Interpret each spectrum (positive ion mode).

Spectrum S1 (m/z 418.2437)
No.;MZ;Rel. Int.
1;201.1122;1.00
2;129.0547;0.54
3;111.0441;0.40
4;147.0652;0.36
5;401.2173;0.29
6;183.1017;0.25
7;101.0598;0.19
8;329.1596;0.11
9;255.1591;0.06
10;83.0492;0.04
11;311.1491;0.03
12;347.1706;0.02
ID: C20H32O8, [M+NH4]+: (AA-BD)2 cylic or an isomer (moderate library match). O=C1CCCCC(=O)OCCCCOC(=O)CCCCC(=O)OCCCCO1. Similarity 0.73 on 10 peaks. Elutes at 587 s.
Peak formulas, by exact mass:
- 83.0492 C5H7O+
- 101.0598 C5H9O2+
- 111.0441 C6H7O2+
- 129.0547 C6H9O3+
- 147.0652 C6H11O4+
- 183.1017 C10H15O3+
- 201.1122 C10H17O4+
- 255.1591 C14H23O4+
- 401.2173 C20H33O8+

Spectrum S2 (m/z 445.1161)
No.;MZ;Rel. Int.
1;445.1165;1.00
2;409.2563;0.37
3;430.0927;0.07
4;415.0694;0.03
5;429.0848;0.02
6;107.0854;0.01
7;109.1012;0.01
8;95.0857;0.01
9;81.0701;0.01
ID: Unassigned. Elutes at 590 s.

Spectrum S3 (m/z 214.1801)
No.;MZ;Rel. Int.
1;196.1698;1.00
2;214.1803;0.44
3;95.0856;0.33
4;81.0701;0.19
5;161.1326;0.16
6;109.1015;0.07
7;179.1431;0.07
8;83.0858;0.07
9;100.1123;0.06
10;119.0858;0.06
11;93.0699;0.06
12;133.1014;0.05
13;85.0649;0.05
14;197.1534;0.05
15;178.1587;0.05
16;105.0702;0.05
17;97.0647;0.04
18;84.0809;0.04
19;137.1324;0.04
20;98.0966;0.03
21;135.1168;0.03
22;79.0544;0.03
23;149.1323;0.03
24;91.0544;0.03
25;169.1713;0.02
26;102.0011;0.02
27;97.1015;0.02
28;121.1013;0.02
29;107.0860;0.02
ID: Likely formula C12H23NO2 ([M+H]+, ion C12H24NO2+). Elutes at 590 s.
Peak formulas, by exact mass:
- 81.0701 C6H9+
- 83.0858 C6H11+
- 84.0809 C5H10N+
- 85.0649 C5H9O+
- 93.0699 C7H9+
- 95.0856 C7H11+
- 97.0647 C6H9O+
- 100.1123 C6H14N+
- 105.0702 C8H9+
- 109.1015 C8H13+
- 119.0858 C9H11+
- 133.1014 C10H13+
- 161.1326 C12H17+
- 178.1587 C12H20N+
- 179.1431 C12H19O+
- 196.1698 C12H22NO+
- 197.1534 C12H21O2+
- 214.1803 C12H24NO2+ precursor

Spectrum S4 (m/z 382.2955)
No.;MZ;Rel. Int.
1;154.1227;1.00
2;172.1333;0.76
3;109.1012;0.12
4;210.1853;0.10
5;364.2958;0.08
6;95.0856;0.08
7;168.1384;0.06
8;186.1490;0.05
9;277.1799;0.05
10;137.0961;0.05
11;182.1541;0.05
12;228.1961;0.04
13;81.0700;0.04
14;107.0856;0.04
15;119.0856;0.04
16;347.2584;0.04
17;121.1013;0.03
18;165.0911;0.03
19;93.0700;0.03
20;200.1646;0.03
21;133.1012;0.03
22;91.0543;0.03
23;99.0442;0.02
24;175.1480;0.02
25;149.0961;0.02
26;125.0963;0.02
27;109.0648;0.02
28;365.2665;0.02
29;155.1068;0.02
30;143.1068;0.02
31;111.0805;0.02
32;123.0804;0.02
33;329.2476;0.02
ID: Composition C22H40NO4+; not identified further. Elutes at 592 s.
Peak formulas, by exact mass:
- 81.0700 C6H9+
- 95.0856 C7H11+
- 107.0856 C8H11+
- 109.1012 C8H13+
- 119.0856 C9H11+
- 137.0961 C9H13O+
- 154.1227 C9H16NO+
- 168.1384 C10H18NO+
- 172.1333 C9H18NO2+
- 182.1541 C11H20NO+
- 186.1490 C10H20NO2+
- 210.1853 C13H24NO+
- 228.1961 C13H26NO2+

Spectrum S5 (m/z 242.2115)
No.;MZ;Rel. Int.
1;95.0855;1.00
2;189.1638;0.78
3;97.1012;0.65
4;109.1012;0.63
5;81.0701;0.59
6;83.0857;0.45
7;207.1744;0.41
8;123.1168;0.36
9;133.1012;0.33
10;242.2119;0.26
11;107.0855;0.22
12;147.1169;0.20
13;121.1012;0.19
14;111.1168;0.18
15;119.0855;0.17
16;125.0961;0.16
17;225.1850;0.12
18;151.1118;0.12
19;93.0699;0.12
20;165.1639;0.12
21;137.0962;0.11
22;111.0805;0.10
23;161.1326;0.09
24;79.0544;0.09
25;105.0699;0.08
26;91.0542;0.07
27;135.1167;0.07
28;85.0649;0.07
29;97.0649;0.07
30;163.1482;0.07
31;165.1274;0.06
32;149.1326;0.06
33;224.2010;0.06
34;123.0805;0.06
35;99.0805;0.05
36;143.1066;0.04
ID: Composition C14H28NO2+; not identified further. Elutes at 592 s.
Peak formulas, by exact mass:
- 79.0544 C6H7+
- 81.0701 C6H9+
- 83.0857 C6H11+
- 85.0649 C5H9O+
- 91.0542 C7H7+
- 93.0699 C7H9+
- 95.0855 C7H11+
- 97.0649 C6H9O+
- 97.1012 C7H13+
- 99.0805 C6H11O+
- 105.0699 C8H9+
- 107.0855 C8H11+
- 109.1012 C8H13+
- 111.0805 C7H11O+
- 111.1168 C8H15+
- 119.0855 C9H11+
- 121.1012 C9H13+
- 123.0805 C8H11O+
- 123.1168 C9H15+
- 125.0961 C8H13O+
- 133.1012 C10H13+
- 143.1066 C8H15O2+
- 147.1169 C11H15+
- 149.1326 C11H17+
- 161.1326 C12H17+
- 163.1482 C12H19+
- 165.1274 C11H17O+
- 165.1639 C12H21+
- 189.1638 C14H21+
- 207.1744 C14H23O+
- 224.2010 C14H26NO+
- 225.1850 C14H25O2+
- 242.2119 C14H28NO2+ precursor

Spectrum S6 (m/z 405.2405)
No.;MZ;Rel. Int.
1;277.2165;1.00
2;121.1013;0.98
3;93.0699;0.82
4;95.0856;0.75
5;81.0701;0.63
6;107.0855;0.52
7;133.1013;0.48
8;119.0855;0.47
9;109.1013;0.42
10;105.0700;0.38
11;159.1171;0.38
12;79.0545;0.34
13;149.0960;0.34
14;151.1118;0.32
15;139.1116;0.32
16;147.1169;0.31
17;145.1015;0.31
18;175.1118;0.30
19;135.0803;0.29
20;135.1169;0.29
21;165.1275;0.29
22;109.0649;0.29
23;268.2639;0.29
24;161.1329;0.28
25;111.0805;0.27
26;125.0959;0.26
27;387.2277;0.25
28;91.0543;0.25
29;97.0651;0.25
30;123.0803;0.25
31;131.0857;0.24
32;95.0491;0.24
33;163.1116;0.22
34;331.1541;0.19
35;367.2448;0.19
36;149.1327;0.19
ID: No annotation. Elutes at 592 s.

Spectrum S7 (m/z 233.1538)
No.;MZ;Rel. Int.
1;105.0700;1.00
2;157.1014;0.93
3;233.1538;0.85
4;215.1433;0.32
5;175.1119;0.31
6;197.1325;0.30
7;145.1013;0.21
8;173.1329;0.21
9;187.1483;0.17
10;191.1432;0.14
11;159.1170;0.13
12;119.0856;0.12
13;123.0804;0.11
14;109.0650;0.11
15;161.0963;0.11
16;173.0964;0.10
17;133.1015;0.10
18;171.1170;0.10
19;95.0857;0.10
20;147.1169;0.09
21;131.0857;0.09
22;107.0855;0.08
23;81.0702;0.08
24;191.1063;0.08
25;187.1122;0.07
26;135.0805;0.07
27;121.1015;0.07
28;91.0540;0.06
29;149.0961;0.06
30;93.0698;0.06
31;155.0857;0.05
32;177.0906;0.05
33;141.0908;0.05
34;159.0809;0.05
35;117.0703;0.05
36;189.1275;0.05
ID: Composition C15H21O2+; not identified further. Elutes at 595 s.
Peak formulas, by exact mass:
- 81.0702 C6H9+
- 91.0540 C7H7+
- 93.0698 C7H9+
- 95.0857 C7H11+
- 105.0700 C8H9+
- 107.0855 C8H11+
- 109.0650 C7H9O+
- 117.0703 C9H9+
- 119.0856 C9H11+
- 121.1015 C9H13+
- 123.0804 C8H11O+
- 131.0857 C10H11+
- 133.1015 C10H13+
- 135.0805 C9H11O+
- 141.0908 C8H13O2+
- 145.1013 C11H13+
- 147.1169 C11H15+
- 149.0961 C10H13O+
- 155.0857 C12H11+
- 157.1014 C12H13+
- 159.0809 C11H11O+
- 159.1170 C12H15+
- 161.0963 C11H13O+
- 171.1170 C13H15+
- 173.0964 C12H13O+
- 173.1329 C13H17+
- 175.1119 C12H15O+
- 177.0906 C11H13O2+
- 187.1122 C13H15O+
- 187.1483 C14H19+
- 189.1275 C13H17O+
- 191.1063 C12H15O2+
- 191.1432 C13H19O+
- 197.1325 C15H17+
- 215.1433 C15H19O+
- 233.1538 C15H21O2+ precursor

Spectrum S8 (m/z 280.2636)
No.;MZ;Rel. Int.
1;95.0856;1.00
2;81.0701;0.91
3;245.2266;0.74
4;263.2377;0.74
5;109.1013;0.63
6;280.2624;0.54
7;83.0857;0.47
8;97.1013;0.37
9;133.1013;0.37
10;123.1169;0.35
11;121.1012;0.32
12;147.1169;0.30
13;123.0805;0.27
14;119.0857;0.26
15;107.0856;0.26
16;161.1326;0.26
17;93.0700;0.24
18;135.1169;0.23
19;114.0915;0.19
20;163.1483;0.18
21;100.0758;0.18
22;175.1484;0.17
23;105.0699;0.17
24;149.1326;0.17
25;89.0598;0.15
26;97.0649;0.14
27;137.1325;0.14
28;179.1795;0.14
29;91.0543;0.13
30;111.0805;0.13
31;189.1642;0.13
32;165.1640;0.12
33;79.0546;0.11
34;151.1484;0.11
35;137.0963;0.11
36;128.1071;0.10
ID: Composition C18H34NO+; not identified further. Likely class: Fatty Acyls. Elutes at 595 s.
Peak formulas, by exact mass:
- 79.0546 C6H7+
- 81.0701 C6H9+
- 83.0857 C6H11+
- 91.0543 C7H7+
- 93.0700 C7H9+
- 95.0856 C7H11+
- 97.0649 C6H9O+
- 97.1013 C7H13+
- 100.0758 C5H10NO+
- 105.0699 C8H9+
- 107.0856 C8H11+
- 109.1013 C8H13+
- 111.0805 C7H11O+
- 114.0915 C6H12NO+
- 119.0857 C9H11+
- 121.1012 C9H13+
- 123.0805 C8H11O+
- 123.1169 C9H15+
- 128.1071 C7H14NO+
- 133.1013 C10H13+
- 135.1169 C10H15+
- 137.0963 C9H13O+
- 137.1325 C10H17+
- 147.1169 C11H15+
- 149.1326 C11H17+
- 151.1484 C11H19+
- 163.1483 C12H19+
- 165.1640 C12H21+
- 179.1795 C13H23+
- 245.2266 C18H29+
- 263.2377 C18H31O+
- 280.2624 C18H34NO+ precursor

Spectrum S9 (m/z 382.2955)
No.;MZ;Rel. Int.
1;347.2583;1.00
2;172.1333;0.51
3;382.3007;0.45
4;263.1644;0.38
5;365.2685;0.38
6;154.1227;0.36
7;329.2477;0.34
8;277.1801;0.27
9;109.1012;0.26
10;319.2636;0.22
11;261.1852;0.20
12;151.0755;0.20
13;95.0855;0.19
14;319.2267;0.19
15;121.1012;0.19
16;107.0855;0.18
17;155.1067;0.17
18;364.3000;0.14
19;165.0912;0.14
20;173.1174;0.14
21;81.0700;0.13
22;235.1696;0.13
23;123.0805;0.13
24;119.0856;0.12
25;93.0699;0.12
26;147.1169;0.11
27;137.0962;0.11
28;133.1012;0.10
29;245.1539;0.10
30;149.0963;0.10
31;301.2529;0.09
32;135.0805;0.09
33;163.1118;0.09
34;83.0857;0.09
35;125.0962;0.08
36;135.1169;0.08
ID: Composition C22H40NO4+; not identified further. Elutes at 597 s.
Peak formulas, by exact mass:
- 81.0700 C6H9+
- 83.0857 C6H11+
- 93.0699 C7H9+
- 95.0855 C7H11+
- 107.0855 C8H11+
- 109.1012 C8H13+
- 119.0856 C9H11+
- 121.1012 C9H13+
- 123.0805 C8H11O+
- 125.0962 C8H13O+
- 133.1012 C10H13+
- 135.0805 C9H11O+
- 135.1169 C10H15+
- 137.0962 C9H13O+
- 147.1169 C11H15+
- 149.0963 C10H13O+
- 151.0755 C9H11O2+
- 154.1227 C9H16NO+
- 155.1067 C9H15O2+
- 163.1118 C11H15O+
- 165.0912 C10H13O2+
- 172.1333 C9H18NO2+
- 173.1174 C9H17O3+
- 235.1696 C15H23O2+
- 301.2529 C21H33O+
- 319.2267 C20H31O3+
- 319.2636 C21H35O2+
- 329.2477 C22H33O2+
- 347.2583 C22H35O3+
- 365.2685 C22H37O4+

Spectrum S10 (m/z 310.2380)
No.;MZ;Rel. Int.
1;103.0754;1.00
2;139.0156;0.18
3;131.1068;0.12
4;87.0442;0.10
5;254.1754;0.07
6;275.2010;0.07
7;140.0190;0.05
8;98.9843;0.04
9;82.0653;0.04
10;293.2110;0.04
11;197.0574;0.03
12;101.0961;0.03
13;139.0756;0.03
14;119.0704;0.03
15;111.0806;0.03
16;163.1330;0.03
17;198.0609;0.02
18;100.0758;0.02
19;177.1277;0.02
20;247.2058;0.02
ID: Composition C18H32NO3+; not identified further. Elutes at 600 s.
Peak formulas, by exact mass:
- 82.0653 C5H8N+
- 87.0442 C4H7O2+
- 103.0754 C5H11O2+
- 131.1068 C7H15O2+
- 254.1754 C14H24NO3+
- 275.2010 C18H27O2+

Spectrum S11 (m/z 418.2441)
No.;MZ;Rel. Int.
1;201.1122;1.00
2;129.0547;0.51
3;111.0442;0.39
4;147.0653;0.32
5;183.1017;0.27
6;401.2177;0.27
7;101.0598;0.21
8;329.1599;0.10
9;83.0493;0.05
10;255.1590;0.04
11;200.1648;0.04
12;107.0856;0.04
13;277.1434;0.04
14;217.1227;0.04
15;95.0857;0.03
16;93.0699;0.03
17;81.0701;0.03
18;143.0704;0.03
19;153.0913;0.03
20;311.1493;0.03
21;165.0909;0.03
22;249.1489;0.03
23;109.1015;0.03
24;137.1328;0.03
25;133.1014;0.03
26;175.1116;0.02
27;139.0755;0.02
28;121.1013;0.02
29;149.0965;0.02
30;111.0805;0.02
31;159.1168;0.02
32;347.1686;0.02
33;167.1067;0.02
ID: Composition C20H36NO8+; not identified further. Elutes at 601 s.
Peak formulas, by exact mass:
- 83.0493 C5H7O+
- 101.0598 C5H9O2+
- 107.0856 C8H11+
- 111.0442 C6H7O2+
- 129.0547 C6H9O3+
- 147.0653 C6H11O4+
- 183.1017 C10H15O3+
- 200.1648 C11H22NO2+
- 201.1122 C10H17O4+
- 255.1590 C14H23O4+
- 329.1599 C16H25O7+
- 401.2177 C20H33O8+

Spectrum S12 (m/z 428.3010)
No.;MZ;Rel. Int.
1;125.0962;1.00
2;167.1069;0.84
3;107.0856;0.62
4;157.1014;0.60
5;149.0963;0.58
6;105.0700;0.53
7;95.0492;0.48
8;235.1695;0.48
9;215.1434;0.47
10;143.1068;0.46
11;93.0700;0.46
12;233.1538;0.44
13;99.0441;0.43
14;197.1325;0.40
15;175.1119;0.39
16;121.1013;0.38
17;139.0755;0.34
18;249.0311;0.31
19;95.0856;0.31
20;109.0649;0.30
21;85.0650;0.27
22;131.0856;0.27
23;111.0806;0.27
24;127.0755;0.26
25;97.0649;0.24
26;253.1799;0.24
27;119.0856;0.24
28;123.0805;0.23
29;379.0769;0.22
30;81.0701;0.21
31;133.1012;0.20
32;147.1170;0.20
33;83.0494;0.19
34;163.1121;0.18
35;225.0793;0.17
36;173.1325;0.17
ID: Likely formula C23H38O6 ([M+NH4]+, ion C23H42NO6+). Elutes at 601 s.
Peak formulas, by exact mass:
- 81.0701 C6H9+
- 83.0494 C5H7O+
- 85.0650 C5H9O+
- 93.0700 C7H9+
- 95.0492 C6H7O+
- 95.0856 C7H11+
- 97.0649 C6H9O+
- 99.0441 C5H7O2+
- 105.0700 C8H9+
- 107.0856 C8H11+
- 109.0649 C7H9O+
- 111.0806 C7H11O+
- 119.0856 C9H11+
- 121.1013 C9H13+
- 123.0805 C8H11O+
- 125.0962 C8H13O+
- 127.0755 C7H11O2+
- 131.0856 C10H11+
- 133.1012 C10H13+
- 139.0755 C8H11O2+
- 143.1068 C8H15O2+
- 147.1170 C11H15+
- 149.0963 C10H13O+
- 157.1014 C12H13+
- 163.1121 C11H15O+
- 167.1069 C10H15O2+
- 173.1325 C13H17+
- 175.1119 C12H15O+
- 197.1325 C15H17+
- 215.1434 C15H19O+
- 233.1538 C15H21O2+
- 235.1695 C15H23O2+
- 253.1799 C15H25O3+

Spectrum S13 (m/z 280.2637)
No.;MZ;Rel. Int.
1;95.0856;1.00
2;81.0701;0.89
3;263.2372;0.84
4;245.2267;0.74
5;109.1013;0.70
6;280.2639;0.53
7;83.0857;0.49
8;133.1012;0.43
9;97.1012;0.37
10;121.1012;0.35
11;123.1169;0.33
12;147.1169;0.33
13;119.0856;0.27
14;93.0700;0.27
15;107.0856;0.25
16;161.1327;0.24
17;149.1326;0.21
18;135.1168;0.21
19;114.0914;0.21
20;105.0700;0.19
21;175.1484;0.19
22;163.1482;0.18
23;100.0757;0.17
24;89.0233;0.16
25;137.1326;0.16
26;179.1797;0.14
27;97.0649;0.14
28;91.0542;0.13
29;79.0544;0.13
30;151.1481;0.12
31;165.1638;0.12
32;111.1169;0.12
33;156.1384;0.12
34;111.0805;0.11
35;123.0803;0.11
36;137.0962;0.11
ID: Composition C18H34NO+; not identified further. Elutes at 604 s.
Peak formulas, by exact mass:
- 79.0544 C6H7+
- 81.0701 C6H9+
- 83.0857 C6H11+
- 91.0542 C7H7+
- 93.0700 C7H9+
- 95.0856 C7H11+
- 97.0649 C6H9O+
- 97.1012 C7H13+
- 100.0757 C5H10NO+
- 105.0700 C8H9+
- 107.0856 C8H11+
- 109.1013 C8H13+
- 111.0805 C7H11O+
- 111.1169 C8H15+
- 114.0914 C6H12NO+
- 119.0856 C9H11+
- 121.1012 C9H13+
- 123.0803 C8H11O+
- 123.1169 C9H15+
- 133.1012 C10H13+
- 135.1168 C10H15+
- 137.0962 C9H13O+
- 137.1326 C10H17+
- 147.1169 C11H15+
- 149.1326 C11H17+
- 151.1481 C11H19+
- 156.1384 C9H18NO+
- 163.1482 C12H19+
- 165.1638 C12H21+
- 179.1797 C13H23+
- 245.2267 C18H29+
- 263.2372 C18H31O+
- 280.2639 C18H34NO+ precursor

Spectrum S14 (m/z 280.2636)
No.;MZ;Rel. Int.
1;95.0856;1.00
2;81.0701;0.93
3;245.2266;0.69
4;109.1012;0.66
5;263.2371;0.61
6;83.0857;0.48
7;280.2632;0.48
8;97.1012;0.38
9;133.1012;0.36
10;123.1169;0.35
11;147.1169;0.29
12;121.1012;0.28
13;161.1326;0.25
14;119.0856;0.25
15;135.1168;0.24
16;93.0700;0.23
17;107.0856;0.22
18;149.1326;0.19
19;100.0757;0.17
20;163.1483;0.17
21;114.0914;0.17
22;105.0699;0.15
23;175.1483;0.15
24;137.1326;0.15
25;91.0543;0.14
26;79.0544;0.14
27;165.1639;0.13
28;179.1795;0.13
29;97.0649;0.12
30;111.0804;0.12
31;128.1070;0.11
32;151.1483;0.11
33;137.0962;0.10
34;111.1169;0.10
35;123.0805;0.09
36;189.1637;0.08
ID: Composition C18H34NO+; not identified further. Likely class: Fatty Acyls. Elutes at 611 s.
Peak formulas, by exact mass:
- 79.0544 C6H7+
- 81.0701 C6H9+
- 83.0857 C6H11+
- 91.0543 C7H7+
- 93.0700 C7H9+
- 95.0856 C7H11+
- 97.0649 C6H9O+
- 97.1012 C7H13+
- 100.0757 C5H10NO+
- 105.0699 C8H9+
- 107.0856 C8H11+
- 109.1012 C8H13+
- 111.0804 C7H11O+
- 111.1169 C8H15+
- 114.0914 C6H12NO+
- 119.0856 C9H11+
- 121.1012 C9H13+
- 123.0805 C8H11O+
- 123.1169 C9H15+
- 128.1070 C7H14NO+
- 133.1012 C10H13+
- 135.1168 C10H15+
- 137.0962 C9H13O+
- 137.1326 C10H17+
- 147.1169 C11H15+
- 149.1326 C11H17+
- 151.1483 C11H19+
- 163.1483 C12H19+
- 165.1639 C12H21+
- 179.1795 C13H23+
- 245.2266 C18H29+
- 263.2371 C18H31O+
- 280.2632 C18H34NO+ precursor

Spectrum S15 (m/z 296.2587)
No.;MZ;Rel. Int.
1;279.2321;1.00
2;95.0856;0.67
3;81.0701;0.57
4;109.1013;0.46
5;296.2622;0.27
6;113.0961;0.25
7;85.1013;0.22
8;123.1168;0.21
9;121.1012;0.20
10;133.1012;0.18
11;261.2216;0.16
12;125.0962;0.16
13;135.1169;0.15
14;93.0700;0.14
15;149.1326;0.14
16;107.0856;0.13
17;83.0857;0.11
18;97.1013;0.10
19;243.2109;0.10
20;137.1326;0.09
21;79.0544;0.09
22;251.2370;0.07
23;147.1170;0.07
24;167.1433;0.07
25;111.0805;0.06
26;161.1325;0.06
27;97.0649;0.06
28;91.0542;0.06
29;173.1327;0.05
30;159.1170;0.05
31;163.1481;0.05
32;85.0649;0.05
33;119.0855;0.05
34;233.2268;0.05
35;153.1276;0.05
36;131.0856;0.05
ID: Composition C18H34NO2+; not identified further. Elutes at 614 s.
Peak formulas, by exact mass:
- 79.0544 C6H7+
- 81.0701 C6H9+
- 83.0857 C6H11+
- 85.0649 C5H9O+
- 85.1013 C6H13+
- 91.0542 C7H7+
- 93.0700 C7H9+
- 95.0856 C7H11+
- 97.0649 C6H9O+
- 97.1013 C7H13+
- 107.0856 C8H11+
- 109.1013 C8H13+
- 111.0805 C7H11O+
- 113.0961 C7H13O+
- 119.0855 C9H11+
- 121.1012 C9H13+
- 123.1168 C9H15+
- 125.0962 C8H13O+
- 131.0856 C10H11+
- 133.1012 C10H13+
- 135.1169 C10H15+
- 137.1326 C10H17+
- 147.1170 C11H15+
- 149.1326 C11H17+
- 153.1276 C10H17O+
- 159.1170 C12H15+
- 161.1325 C12H17+
- 163.1481 C12H19+
- 167.1433 C11H19O+
- 233.2268 C17H29+
- 243.2109 C18H27+
- 251.2370 C17H31O+
- 261.2216 C18H29O+
- 279.2321 C18H31O2+
- 296.2622 C18H34NO2+ precursor

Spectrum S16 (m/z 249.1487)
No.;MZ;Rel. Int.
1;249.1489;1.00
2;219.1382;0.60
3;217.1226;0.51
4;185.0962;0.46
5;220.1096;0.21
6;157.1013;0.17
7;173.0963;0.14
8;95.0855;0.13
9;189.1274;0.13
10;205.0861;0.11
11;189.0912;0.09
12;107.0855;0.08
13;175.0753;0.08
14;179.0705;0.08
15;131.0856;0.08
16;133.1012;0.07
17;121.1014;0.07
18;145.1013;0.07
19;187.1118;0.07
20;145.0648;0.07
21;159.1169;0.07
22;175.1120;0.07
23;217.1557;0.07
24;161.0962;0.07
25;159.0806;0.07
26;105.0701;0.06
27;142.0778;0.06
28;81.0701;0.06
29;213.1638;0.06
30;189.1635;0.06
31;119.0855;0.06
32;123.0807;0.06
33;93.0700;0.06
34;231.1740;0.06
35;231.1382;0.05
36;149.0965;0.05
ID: Composition C15H21O3+; not identified further. Elutes at 615 s.
Peak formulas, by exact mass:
- 81.0701 C6H9+
- 93.0700 C7H9+
- 95.0855 C7H11+
- 105.0701 C8H9+
- 107.0855 C8H11+
- 119.0855 C9H11+
- 121.1014 C9H13+
- 123.0807 C8H11O+
- 131.0856 C10H11+
- 133.1012 C10H13+
- 142.0778 C11H10+•
- 145.0648 C10H9O+
- 145.1013 C11H13+
- 149.0965 C10H13O+
- 157.1013 C12H13+
- 159.0806 C11H11O+
- 159.1169 C12H15+
- 161.0962 C11H13O+
- 173.0963 C12H13O+
- 175.0753 C11H11O2+
- 175.1120 C12H15O+
- 179.0705 C10H11O3+
- 185.0962 C13H13O+
- 187.1118 C13H15O+
- 189.0912 C12H13O2+
- 189.1274 C13H17O+
- 205.0861 C12H13O3+
- 217.1226 C14H17O2+
- 219.1382 C14H19O2+
- 220.1096 C13H16O3+•
- 231.1382 C15H19O2+
- 249.1489 C15H21O3+ precursor

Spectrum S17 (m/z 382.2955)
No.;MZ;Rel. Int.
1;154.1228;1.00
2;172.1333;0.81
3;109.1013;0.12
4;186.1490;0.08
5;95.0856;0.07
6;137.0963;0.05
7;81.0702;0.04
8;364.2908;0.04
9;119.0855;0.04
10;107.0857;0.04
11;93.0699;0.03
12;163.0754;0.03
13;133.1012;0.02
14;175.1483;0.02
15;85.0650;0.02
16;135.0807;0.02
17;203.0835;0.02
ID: Composition C22H40NO4+; not identified further. Elutes at 617 s.
Peak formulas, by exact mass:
- 81.0702 C6H9+
- 95.0856 C7H11+
- 109.1013 C8H13+
- 137.0963 C9H13O+
- 154.1228 C9H16NO+
- 172.1333 C9H18NO2+
- 186.1490 C10H20NO2+

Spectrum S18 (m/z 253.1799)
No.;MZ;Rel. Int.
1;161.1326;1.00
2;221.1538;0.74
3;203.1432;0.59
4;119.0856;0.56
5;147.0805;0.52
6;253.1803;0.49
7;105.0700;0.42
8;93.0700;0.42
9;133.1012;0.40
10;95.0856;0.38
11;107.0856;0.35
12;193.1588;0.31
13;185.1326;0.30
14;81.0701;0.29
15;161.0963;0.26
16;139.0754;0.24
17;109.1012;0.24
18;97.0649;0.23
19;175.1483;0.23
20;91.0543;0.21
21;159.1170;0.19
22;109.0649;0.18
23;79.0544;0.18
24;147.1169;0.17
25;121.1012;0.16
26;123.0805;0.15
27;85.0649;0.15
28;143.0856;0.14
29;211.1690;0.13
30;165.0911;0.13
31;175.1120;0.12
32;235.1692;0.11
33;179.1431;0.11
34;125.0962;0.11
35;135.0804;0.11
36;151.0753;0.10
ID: Composition C15H25O3+; not identified further. Elutes at 618 s.
Peak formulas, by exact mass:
- 79.0544 C6H7+
- 81.0701 C6H9+
- 85.0649 C5H9O+
- 91.0543 C7H7+
- 93.0700 C7H9+
- 95.0856 C7H11+
- 97.0649 C6H9O+
- 105.0700 C8H9+
- 107.0856 C8H11+
- 109.0649 C7H9O+
- 109.1012 C8H13+
- 119.0856 C9H11+
- 121.1012 C9H13+
- 123.0805 C8H11O+
- 125.0962 C8H13O+
- 133.1012 C10H13+
- 135.0804 C9H11O+
- 139.0754 C8H11O2+
- 147.1169 C11H15+
- 151.0753 C9H11O2+
- 159.1170 C12H15+
- 161.1326 C12H17+
- 165.0911 C10H13O2+
- 175.1120 C12H15O+
- 175.1483 C13H19+
- 179.1431 C12H19O+
- 185.1326 C14H17+
- 193.1588 C13H21O+
- 203.1432 C14H19O+
- 211.1690 C13H23O2+
- 221.1538 C14H21O2+
- 235.1692 C15H23O2+
- 253.1803 C15H25O3+ precursor

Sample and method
Source given for the study: environmental samples
Mass spectrometer: Q Exactive
Study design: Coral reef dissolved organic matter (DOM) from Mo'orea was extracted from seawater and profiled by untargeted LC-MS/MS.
Material: seawater DOM (PPL extract)
Method: Q Exactive LC-MS/MS, PPL extract
Setting: coral reef, Mo'orea
Study: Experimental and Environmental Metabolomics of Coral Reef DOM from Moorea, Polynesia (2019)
